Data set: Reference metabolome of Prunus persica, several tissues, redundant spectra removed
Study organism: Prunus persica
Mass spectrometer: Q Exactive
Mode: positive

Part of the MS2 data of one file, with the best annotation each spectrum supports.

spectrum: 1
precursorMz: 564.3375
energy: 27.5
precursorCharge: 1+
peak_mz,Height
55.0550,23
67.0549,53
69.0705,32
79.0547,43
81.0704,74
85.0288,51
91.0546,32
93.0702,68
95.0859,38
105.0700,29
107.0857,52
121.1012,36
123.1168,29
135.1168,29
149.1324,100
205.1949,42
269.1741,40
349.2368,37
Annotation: Ion C27H50NO11+, likely [M+NH4]+ of C27H46O11; structure open. Estimated probability 0.93.
Annotated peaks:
55.0550 C4H7+
67.0549 C5H7+
69.0705 C5H9+
79.0547 C6H7+
81.0704 C6H9+
85.0288 C4H5O2+
91.0546 C7H7+
93.0702 C7H9+
95.0859 C7H11+
105.0700 C8H9+
107.0857 C8H11+
121.1012 C9H13+
123.1168 C9H15+
135.1168 C10H15+
149.1324 C11H17+
205.1949 C15H25+
269.1741 C15H25O4+

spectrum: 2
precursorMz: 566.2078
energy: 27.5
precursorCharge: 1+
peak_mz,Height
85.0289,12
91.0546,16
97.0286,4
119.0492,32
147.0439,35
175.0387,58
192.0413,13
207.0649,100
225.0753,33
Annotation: Ion C23H36NO15+, likely [M+NH4]+ of C23H32O15; structure open. Estimated probability 1.00.
Annotated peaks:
85.0289 C4H5O2+
91.0546 C7H7+
119.0492 C8H7O+
147.0439 C9H7O2+
175.0387 C10H7O3+
192.0413 C10H8O4+•
207.0649 C11H11O4+
225.0753 C11H13O5+

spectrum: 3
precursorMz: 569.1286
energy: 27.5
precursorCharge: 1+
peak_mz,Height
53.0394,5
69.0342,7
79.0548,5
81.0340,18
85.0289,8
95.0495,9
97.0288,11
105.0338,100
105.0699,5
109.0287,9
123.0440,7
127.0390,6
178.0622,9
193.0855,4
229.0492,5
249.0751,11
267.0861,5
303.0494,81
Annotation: Composition C28H25O13+; not identified further. Estimated probability 1.00.
Annotated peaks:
53.0394 C4H5+
69.0342 C4H5O+
79.0548 C6H7+
81.0340 C5H5O+
85.0289 C4H5O2+
95.0495 C6H7O+
97.0288 C5H5O2+
105.0338 C7H5O+
105.0699 C8H9+
109.0287 C6H5O2+
123.0440 C7H7O2+
127.0390 C6H7O3+
193.0855 C11H13O3+
229.0492 C13H9O4+
249.0751 C13H13O5+
267.0861 C13H15O6+
303.0494 C15H11O7+

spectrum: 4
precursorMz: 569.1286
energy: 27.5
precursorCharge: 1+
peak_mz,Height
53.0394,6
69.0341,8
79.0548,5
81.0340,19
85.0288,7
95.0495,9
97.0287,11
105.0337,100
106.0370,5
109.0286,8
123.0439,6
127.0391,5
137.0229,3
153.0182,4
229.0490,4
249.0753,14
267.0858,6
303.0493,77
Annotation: Composition C28H25O13+; not identified further. Class: Flavonoids. Estimated probability 1.00.
Annotated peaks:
53.0394 C4H5+
69.0341 C4H5O+
79.0548 C6H7+
81.0340 C5H5O+
85.0288 C4H5O2+
95.0495 C6H7O+
97.0287 C5H5O2+
105.0337 C7H5O+
109.0286 C6H5O2+
123.0439 C7H7O2+
127.0391 C6H7O3+
229.0490 C13H9O4+
249.0753 C13H13O5+
267.0858 C13H15O6+
303.0493 C15H11O7+

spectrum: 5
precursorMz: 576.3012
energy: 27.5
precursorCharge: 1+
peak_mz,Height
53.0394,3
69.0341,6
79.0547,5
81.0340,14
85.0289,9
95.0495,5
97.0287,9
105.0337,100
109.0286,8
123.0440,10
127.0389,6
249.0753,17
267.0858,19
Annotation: Ion C27H46NO12+, likely [M+NH4]+ of C27H42O12; structure open. Class: Fatty Acyls. Estimated probability 0.92.
Possible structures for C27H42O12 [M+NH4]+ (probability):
0.11 CCCCCCCCOC1OC(COC2OC(COC(=O)c3ccccc3)C(O)C(O)C2O)C(O)C(O)C1O (in silico)
0.89 not listed
Annotated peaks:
69.0341 C4H5O+
79.0547 C6H7+
81.0340 C5H5O+
85.0289 C4H5O2+
95.0495 C6H7O+
97.0287 C5H5O2+
105.0337 C7H5O+
109.0286 C6H5O2+
123.0440 C7H7O2+
127.0389 C6H7O3+
249.0753 C13H13O5+
267.0858 C13H15O6+

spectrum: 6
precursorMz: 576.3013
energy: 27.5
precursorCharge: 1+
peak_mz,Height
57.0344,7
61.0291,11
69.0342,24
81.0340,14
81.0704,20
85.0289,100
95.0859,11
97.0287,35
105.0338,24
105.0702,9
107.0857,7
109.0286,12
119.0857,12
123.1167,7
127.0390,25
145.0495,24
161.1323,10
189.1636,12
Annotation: Ion C27H46NO12+, likely [M+NH4]+ of C27H42O12; structure open. Estimated probability 1.00.
Annotated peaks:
57.0344 C3H5O+
61.0291 C2H5O2+
69.0342 C4H5O+
81.0340 C5H5O+
81.0704 C6H9+
85.0289 C4H5O2+
95.0859 C7H11+
97.0287 C5H5O2+
105.0338 C7H5O+
105.0702 C8H9+
107.0857 C8H11+
109.0286 C6H5O2+
119.0857 C9H11+
123.1167 C9H15+
127.0390 C6H7O3+
145.0495 C6H9O4+
161.1323 C12H17+
189.1636 C14H21+

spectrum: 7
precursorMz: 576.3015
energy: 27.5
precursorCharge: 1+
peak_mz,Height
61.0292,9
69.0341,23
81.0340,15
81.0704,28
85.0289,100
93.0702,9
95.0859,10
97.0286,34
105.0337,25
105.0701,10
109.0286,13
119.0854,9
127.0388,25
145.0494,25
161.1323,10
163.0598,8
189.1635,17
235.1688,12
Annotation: Ion C27H46NO12+, likely [M+NH4]+ of C27H42O12; structure open. Estimated probability 1.00.
Annotated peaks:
61.0292 C2H5O2+
69.0341 C4H5O+
81.0340 C5H5O+
81.0704 C6H9+
85.0289 C4H5O2+
93.0702 C7H9+
95.0859 C7H11+
97.0286 C5H5O2+
105.0337 C7H5O+
105.0701 C8H9+
109.0286 C6H5O2+
119.0854 C9H11+
127.0388 C6H7O3+
145.0494 C6H9O4+
161.1323 C12H17+
163.0598 C6H11O5+
189.1635 C14H21+
235.1688 C15H23O2+

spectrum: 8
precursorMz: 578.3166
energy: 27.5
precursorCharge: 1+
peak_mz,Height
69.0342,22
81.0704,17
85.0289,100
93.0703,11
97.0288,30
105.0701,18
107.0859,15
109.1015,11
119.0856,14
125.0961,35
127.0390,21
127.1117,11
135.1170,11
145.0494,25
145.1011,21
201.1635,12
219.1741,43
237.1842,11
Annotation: Ion C27H48NO12+, likely [M+NH4]+ of C27H44O12; structure open. Estimated probability 0.99.
Annotated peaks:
69.0342 C4H5O+
81.0704 C6H9+
85.0289 C4H5O2+
93.0703 C7H9+
97.0288 C5H5O2+
105.0701 C8H9+
107.0859 C8H11+
109.1015 C8H13+
119.0856 C9H11+
125.0961 C8H13O+
127.0390 C6H7O3+
127.1117 C8H15O+
135.1170 C10H15+
145.0494 C6H9O4+
145.1011 C11H13+
201.1635 C15H21+
219.1741 C15H23O+
237.1842 C15H25O2+

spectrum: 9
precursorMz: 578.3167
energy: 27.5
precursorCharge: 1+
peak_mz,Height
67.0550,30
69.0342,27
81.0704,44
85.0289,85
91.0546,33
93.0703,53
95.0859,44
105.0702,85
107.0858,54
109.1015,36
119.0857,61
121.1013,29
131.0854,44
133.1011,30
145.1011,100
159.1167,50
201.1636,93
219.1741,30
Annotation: Ion C27H48NO12+, likely [M+NH4]+ of C27H44O12; structure open. Estimated probability 0.96.
Annotated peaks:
67.0550 C5H7+
69.0342 C4H5O+
81.0704 C6H9+
85.0289 C4H5O2+
91.0546 C7H7+
93.0703 C7H9+
95.0859 C7H11+
105.0702 C8H9+
107.0858 C8H11+
109.1015 C8H13+
119.0857 C9H11+
121.1013 C9H13+
131.0854 C10H11+
133.1011 C10H13+
145.1011 C11H13+
159.1167 C12H15+
201.1636 C15H21+
219.1741 C15H23O+

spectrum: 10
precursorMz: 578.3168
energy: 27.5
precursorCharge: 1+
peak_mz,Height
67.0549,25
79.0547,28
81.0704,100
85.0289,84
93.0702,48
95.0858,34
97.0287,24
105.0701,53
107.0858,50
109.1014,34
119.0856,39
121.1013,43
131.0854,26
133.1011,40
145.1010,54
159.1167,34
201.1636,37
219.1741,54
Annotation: Ion C27H48NO12+, likely [M+NH4]+ of C27H44O12; structure open. Estimated probability 0.98.
Annotated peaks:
67.0549 C5H7+
79.0547 C6H7+
81.0704 C6H9+
85.0289 C4H5O2+
93.0702 C7H9+
95.0858 C7H11+
97.0287 C5H5O2+
105.0701 C8H9+
107.0858 C8H11+
109.1014 C8H13+
119.0856 C9H11+
121.1013 C9H13+
131.0854 C10H11+
133.1011 C10H13+
145.1010 C11H13+
159.1167 C12H15+
201.1636 C15H21+
219.1741 C15H23O+

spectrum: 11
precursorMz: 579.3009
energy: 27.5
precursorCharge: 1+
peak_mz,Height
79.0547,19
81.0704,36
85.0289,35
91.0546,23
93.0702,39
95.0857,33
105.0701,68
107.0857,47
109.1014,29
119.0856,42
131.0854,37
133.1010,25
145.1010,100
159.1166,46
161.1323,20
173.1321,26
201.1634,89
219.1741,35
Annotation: Ion C27H47O13+, likely [M+H]+ of C27H46O13; structure open. Estimated probability 0.97.
Annotated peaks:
79.0547 C6H7+
81.0704 C6H9+
85.0289 C4H5O2+
91.0546 C7H7+
93.0702 C7H9+
95.0857 C7H11+
105.0701 C8H9+
107.0857 C8H11+
109.1014 C8H13+
119.0856 C9H11+
131.0854 C10H11+
133.1010 C10H13+
145.1010 C11H13+
159.1166 C12H15+
161.1323 C12H17+
173.1321 C13H17+
201.1634 C15H21+
219.1741 C15H23O+

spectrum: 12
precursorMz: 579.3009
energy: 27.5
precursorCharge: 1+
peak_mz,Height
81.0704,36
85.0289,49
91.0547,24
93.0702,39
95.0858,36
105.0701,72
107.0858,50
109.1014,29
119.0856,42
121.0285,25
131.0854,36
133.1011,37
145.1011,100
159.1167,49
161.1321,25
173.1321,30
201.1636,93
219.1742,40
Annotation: Ion C27H47O13+, likely [M+H]+ of C27H46O13; structure open. Estimated probability 0.97.
Annotated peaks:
81.0704 C6H9+
85.0289 C4H5O2+
91.0547 C7H7+
93.0702 C7H9+
95.0858 C7H11+
105.0701 C8H9+
107.0858 C8H11+
109.1014 C8H13+
119.0856 C9H11+
121.0285 C7H5O2+
131.0854 C10H11+
133.1011 C10H13+
145.1011 C11H13+
159.1167 C12H15+
161.1321 C12H17+
173.1321 C13H17+
201.1636 C15H21+
219.1742 C15H23O+

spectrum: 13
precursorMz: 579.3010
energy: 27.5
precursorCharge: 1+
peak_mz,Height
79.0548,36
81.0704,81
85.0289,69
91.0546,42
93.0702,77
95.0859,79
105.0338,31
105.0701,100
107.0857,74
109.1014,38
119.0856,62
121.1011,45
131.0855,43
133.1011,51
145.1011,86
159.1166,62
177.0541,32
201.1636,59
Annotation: Composition C27H47O13+; not identified further. Estimated probability 1.00.
Annotated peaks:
79.0548 C6H7+
81.0704 C6H9+
85.0289 C4H5O2+
91.0546 C7H7+
93.0702 C7H9+
95.0859 C7H11+
105.0338 C7H5O+
105.0701 C8H9+
107.0857 C8H11+
109.1014 C8H13+
119.0856 C9H11+
121.1011 C9H13+
131.0855 C10H11+
133.1011 C10H13+
145.1011 C11H13+
159.1166 C12H15+
177.0541 C10H9O3+
201.1636 C15H21+

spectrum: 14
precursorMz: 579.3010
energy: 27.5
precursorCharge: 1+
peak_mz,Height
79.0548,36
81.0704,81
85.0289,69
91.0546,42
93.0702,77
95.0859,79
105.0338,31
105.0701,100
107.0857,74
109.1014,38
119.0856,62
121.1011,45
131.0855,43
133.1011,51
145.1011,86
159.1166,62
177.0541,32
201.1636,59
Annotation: Composition C27H47O13+; not identified further. Estimated probability 1.00.
Annotated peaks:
79.0548 C6H7+
81.0704 C6H9+
85.0289 C4H5O2+
91.0546 C7H7+
93.0702 C7H9+
95.0859 C7H11+
105.0338 C7H5O+
105.0701 C8H9+
107.0857 C8H11+
109.1014 C8H13+
119.0856 C9H11+
121.1011 C9H13+
131.0855 C10H11+
133.1011 C10H13+
145.1011 C11H13+
159.1166 C12H15+
177.0541 C10H9O3+
201.1636 C15H21+

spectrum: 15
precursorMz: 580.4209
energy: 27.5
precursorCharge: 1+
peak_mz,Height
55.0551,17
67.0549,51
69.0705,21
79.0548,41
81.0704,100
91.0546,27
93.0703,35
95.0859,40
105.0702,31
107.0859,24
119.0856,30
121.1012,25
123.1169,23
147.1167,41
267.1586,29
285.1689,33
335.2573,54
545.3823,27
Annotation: Ion C33H58NO7+, likely [M+NH4]+ of C33H54O7; structure open. Estimated probability 0.96.
Annotated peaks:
55.0551 C4H7+
67.0549 C5H7+
69.0705 C5H9+
79.0548 C6H7+
81.0704 C6H9+
91.0546 C7H7+
93.0703 C7H9+
95.0859 C7H11+
105.0702 C8H9+
107.0859 C8H11+
119.0856 C9H11+
121.1012 C9H13+
123.1169 C9H15+
147.1167 C11H15+
267.1586 C15H23O4+
285.1689 C15H25O5+
335.2573 C21H35O3+
545.3823 C33H53O6+ loss of H2O + NH3

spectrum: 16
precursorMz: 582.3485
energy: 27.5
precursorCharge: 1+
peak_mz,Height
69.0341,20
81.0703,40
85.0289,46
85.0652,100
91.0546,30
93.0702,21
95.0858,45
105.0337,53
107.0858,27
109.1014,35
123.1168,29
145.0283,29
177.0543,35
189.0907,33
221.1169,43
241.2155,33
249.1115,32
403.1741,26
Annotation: Ion C27H52NO12+, likely [M+NH4]+ of C27H48O12; structure open. Estimated probability 0.95.
Annotated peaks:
69.0341 C4H5O+
81.0703 C6H9+
85.0289 C4H5O2+
85.0652 C5H9O+
91.0546 C7H7+
93.0702 C7H9+
95.0858 C7H11+
105.0337 C7H5O+
107.0858 C8H11+
109.1014 C8H13+
123.1168 C9H15+
145.0283 C9H5O2+
177.0543 C10H9O3+
189.0907 C12H13O2+
221.1169 C13H17O3+
249.1115 C14H17O4+

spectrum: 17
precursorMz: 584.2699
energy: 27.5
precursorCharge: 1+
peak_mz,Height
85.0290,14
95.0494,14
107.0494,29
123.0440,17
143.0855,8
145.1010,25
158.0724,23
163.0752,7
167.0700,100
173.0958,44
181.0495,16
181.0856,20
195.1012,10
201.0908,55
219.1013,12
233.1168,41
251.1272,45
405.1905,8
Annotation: Ion C28H42NO12+, likely [M+NH4]+ of C28H38O12; structure open. Estimated probability 1.00.
Possible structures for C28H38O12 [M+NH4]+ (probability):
0.18 COc1cc(C2OC(c3cc(OC)c(OC4OC(CO)C(O)C(O)C4O)c(OC)c3)C(C)C2C)cc(OC)c1O (in silico)
0.82 not listed
Annotated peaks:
85.0290 C4H5O2+
95.0494 C6H7O+
107.0494 C7H7O+
123.0440 C7H7O2+
143.0855 C11H11+
145.1010 C11H13+
158.0724 C11H10O+•
163.0752 C10H11O2+
167.0700 C9H11O3+
173.0958 C12H13O+
181.0495 C9H9O4+
181.0856 C10H13O3+
195.1012 C11H15O3+
201.0908 C13H13O2+
219.1013 C13H15O3+
233.1168 C14H17O3+
251.1272 C14H19O4+
405.1905 C22H29O7+

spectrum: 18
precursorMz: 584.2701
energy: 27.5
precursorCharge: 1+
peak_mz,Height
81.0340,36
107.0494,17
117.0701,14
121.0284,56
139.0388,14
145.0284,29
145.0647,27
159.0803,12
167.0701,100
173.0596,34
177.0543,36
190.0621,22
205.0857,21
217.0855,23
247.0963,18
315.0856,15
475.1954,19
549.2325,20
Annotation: Ion C28H42NO12+, likely [M+NH4]+ of C28H38O12; structure open. Estimated probability 0.99.
Annotated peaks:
81.0340 C5H5O+
107.0494 C7H7O+
117.0701 C9H9+
121.0284 C7H5O2+
139.0388 C7H7O3+
145.0284 C9H5O2+
145.0647 C10H9O+
159.0803 C11H11O+
167.0701 C9H11O3+
173.0596 C11H9O2+
177.0543 C10H9O3+
190.0621 C11H10O3+•
205.0857 C12H13O3+
217.0855 C13H13O3+
247.0963 C14H15O4+
315.0856 C17H15O6+
475.1954 C25H31O9+
549.2325 C28H37O11+ loss of H2O + NH3

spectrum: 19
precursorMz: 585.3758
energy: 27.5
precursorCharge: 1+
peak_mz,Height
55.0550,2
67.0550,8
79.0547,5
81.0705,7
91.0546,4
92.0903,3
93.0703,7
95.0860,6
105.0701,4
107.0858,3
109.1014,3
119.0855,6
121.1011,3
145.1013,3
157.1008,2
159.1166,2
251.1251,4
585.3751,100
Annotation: Ion C33H54NaO7+, likely [M+Na]+ of C33H54O7; structure open. Estimated probability 0.93.
Annotated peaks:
55.0550 C4H7+
67.0550 C5H7+
79.0547 C6H7+
81.0705 C6H9+
91.0546 C7H7+
93.0703 C7H9+
95.0860 C7H11+
105.0701 C8H9+
107.0858 C8H11+
109.1014 C8H13+
119.0855 C9H11+
121.1011 C9H13+
145.1013 C11H13+
157.1008 C12H13+
159.1166 C12H15+
251.1251 C12H20NaO4+
585.3751 precursor

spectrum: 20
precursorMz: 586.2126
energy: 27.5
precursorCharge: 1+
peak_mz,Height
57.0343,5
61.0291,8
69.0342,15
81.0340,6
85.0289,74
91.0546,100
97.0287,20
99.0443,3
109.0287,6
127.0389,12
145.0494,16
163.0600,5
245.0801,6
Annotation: Ion C26H36NO14+, likely [M+NH4]+ of C26H32O14; structure open. Estimated probability 0.98.
Annotated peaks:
57.0343 C3H5O+
61.0291 C2H5O2+
69.0342 C4H5O+
81.0340 C5H5O+
85.0289 C4H5O2+
91.0546 C7H7+
97.0287 C5H5O2+
109.0287 C6H5O2+
127.0389 C6H7O3+
145.0494 C6H9O4+
163.0600 C6H11O5+

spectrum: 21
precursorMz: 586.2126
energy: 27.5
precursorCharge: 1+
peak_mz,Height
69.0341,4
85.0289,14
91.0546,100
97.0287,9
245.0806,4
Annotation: Ion C26H36NO14+, likely [M+NH4]+ of C26H32O14; structure open. Estimated probability 0.97.
Annotated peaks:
85.0289 C4H5O2+
91.0546 C7H7+
97.0287 C5H5O2+

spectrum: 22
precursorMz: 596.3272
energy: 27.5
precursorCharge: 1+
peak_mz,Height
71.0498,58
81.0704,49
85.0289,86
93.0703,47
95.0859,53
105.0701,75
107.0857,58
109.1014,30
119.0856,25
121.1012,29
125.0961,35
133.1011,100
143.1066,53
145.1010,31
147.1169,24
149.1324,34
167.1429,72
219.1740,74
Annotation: Ion C27H50NO13+, likely [M+NH4]+ of C27H46O13; structure open. Estimated probability 0.97.
Annotated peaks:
71.0498 C4H7O+
81.0704 C6H9+
85.0289 C4H5O2+
93.0703 C7H9+
95.0859 C7H11+
105.0701 C8H9+
107.0857 C8H11+
109.1014 C8H13+
119.0856 C9H11+
121.1012 C9H13+
125.0961 C8H13O+
133.1011 C10H13+
143.1066 C8H15O2+
145.1010 C11H13+
147.1169 C11H15+
149.1324 C11H17+
167.1429 C11H19O+
219.1740 C15H23O+

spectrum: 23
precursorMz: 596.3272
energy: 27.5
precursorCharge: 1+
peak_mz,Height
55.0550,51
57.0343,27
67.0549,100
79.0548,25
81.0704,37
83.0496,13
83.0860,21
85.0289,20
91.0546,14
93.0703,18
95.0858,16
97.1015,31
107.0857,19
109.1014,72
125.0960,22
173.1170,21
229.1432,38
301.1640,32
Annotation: Ion C27H50NO13+, likely [M+NH4]+ of C27H46O13; structure open. Estimated probability 0.93.
Annotated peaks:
55.0550 C4H7+
57.0343 C3H5O+
67.0549 C5H7+
79.0548 C6H7+
81.0704 C6H9+
83.0496 C5H7O+
83.0860 C6H11+
85.0289 C4H5O2+
91.0546 C7H7+
93.0703 C7H9+
95.0858 C7H11+
97.1015 C7H13+
107.0857 C8H11+
109.1014 C8H13+
125.0960 C8H13O+
173.1170 C9H17O3+
229.1432 C12H21O4+
301.1640 C15H25O6+

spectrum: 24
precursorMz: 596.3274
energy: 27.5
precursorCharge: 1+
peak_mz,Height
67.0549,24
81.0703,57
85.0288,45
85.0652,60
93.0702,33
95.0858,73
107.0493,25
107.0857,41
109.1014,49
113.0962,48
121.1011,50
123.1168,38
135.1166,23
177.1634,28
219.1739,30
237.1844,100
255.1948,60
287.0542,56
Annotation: Ion C27H50NO13+, likely [M+NH4]+ of C27H46O13; structure open. Estimated probability 0.97.
Annotated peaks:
67.0549 C5H7+
81.0703 C6H9+
85.0288 C4H5O2+
85.0652 C5H9O+
93.0702 C7H9+
95.0858 C7H11+
107.0493 C7H7O+
107.0857 C8H11+
109.1014 C8H13+
113.0962 C7H13O+
121.1011 C9H13+
123.1168 C9H15+
135.1166 C10H15+
177.1634 C13H21+
219.1739 C15H23O+
237.1844 C15H25O2+
255.1948 C15H27O3+

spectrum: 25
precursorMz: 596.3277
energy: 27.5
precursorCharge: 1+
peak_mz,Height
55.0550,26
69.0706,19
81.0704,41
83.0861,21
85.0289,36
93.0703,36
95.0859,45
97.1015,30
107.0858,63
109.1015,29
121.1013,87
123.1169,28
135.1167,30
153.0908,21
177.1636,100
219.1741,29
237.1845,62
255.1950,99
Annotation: Ion C27H50NO13+, likely [M+NH4]+ of C27H46O13; structure open. Estimated probability 0.99.
Annotated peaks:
55.0550 C4H7+
69.0706 C5H9+
81.0704 C6H9+
83.0861 C6H11+
85.0289 C4H5O2+
93.0703 C7H9+
95.0859 C7H11+
97.1015 C7H13+
107.0858 C8H11+
109.1015 C8H13+
121.1013 C9H13+
123.1169 C9H15+
135.1167 C10H15+
153.0908 C9H13O2+
177.1636 C13H21+
219.1741 C15H23O+
237.1845 C15H25O2+
255.1950 C15H27O3+

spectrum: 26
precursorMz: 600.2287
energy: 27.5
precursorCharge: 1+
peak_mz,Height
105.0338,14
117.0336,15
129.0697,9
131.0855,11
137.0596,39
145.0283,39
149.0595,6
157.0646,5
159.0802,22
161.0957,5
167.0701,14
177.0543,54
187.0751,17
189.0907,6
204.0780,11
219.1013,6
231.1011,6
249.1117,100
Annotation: Ion C27H38NO14+, likely [M+NH4]+ of C27H34O14; structure open. Estimated probability 0.97.
Annotated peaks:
105.0338 C7H5O+
117.0336 C8H5O+
129.0697 C10H9+
131.0855 C10H11+
137.0596 C8H9O2+
145.0283 C9H5O2+
149.0595 C9H9O2+
157.0646 C11H9O+
159.0802 C11H11O+
161.0957 C11H13O+
167.0701 C9H11O3+
177.0543 C10H9O3+
187.0751 C12H11O2+
189.0907 C12H13O2+
204.0780 C12H12O3+•
219.1013 C13H15O3+
231.1011 C14H15O3+
249.1117 C14H17O4+

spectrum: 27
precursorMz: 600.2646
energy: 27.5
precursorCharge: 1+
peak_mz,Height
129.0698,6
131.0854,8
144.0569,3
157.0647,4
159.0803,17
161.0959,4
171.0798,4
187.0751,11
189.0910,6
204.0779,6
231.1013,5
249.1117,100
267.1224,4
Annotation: Ion C28H42NO13+, likely [M+NH4]+ of C28H38O13; structure open. Estimated probability 1.00.
Possible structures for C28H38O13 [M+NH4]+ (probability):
0.26 Lyoniresinol 9'-glucoside, COc1cc(C2c3c(cc(OC)c(O)c3OC)CC(CO)C2COC2OC(CO)C(O)C(O)C2O)cc(OC)c1O
0.07 Lyoniresinol 9-glucoside, COc1cc(C2c3c(cc(OC)c(O)c3OC)CC(COC3OC(CO)C(O)C(O)C3O)C2CO)cc(OC)c1O
0.67 not listed
Annotated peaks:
129.0698 C10H9+
131.0854 C10H11+
159.0803 C11H11O+
161.0959 C11H13O+
187.0751 C12H11O2+
189.0910 C12H13O2+
231.1013 C14H15O3+
249.1117 C14H17O4+

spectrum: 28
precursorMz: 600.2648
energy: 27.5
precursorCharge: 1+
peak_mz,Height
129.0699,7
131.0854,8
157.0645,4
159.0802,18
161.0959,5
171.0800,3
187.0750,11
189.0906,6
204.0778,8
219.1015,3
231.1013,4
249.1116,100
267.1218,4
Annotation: Ion C28H42NO13+, likely [M+NH4]+ of C28H38O13; structure open. Class: Lignan glycosides. Estimated probability 0.99.
Possible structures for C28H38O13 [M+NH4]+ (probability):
0.26 Lyoniresinol 9'-glucoside, COc1cc(C2c3c(cc(OC)c(O)c3OC)CC(CO)C2COC2OC(CO)C(O)C(O)C2O)cc(OC)c1O
0.07 Lyoniresinol 9-glucoside, COc1cc(C2c3c(cc(OC)c(O)c3OC)CC(COC3OC(CO)C(O)C(O)C3O)C2CO)cc(OC)c1O
0.67 not listed
Annotated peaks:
129.0699 C10H9+
131.0854 C10H11+
157.0645 C11H9O+
159.0802 C11H11O+
161.0959 C11H13O+
187.0750 C12H11O2+
189.0906 C12H13O2+
249.1116 C14H17O4+

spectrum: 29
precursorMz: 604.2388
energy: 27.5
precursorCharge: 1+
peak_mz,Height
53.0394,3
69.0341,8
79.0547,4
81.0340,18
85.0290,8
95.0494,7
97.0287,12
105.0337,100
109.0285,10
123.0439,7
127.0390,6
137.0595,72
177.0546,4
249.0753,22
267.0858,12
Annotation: Ion C30H38NO12+, likely [M+NH4]+ of C30H34O12; structure open. Estimated probability 0.99.
Annotated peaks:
69.0341 C4H5O+
79.0547 C6H7+
81.0340 C5H5O+
85.0290 C4H5O2+
95.0494 C6H7O+
97.0287 C5H5O2+
105.0337 C7H5O+
109.0285 C6H5O2+
123.0439 C7H7O2+
127.0390 C6H7O3+
137.0595 C8H9O2+
177.0546 C10H9O3+
249.0753 C13H13O5+
267.0858 C13H15O6+
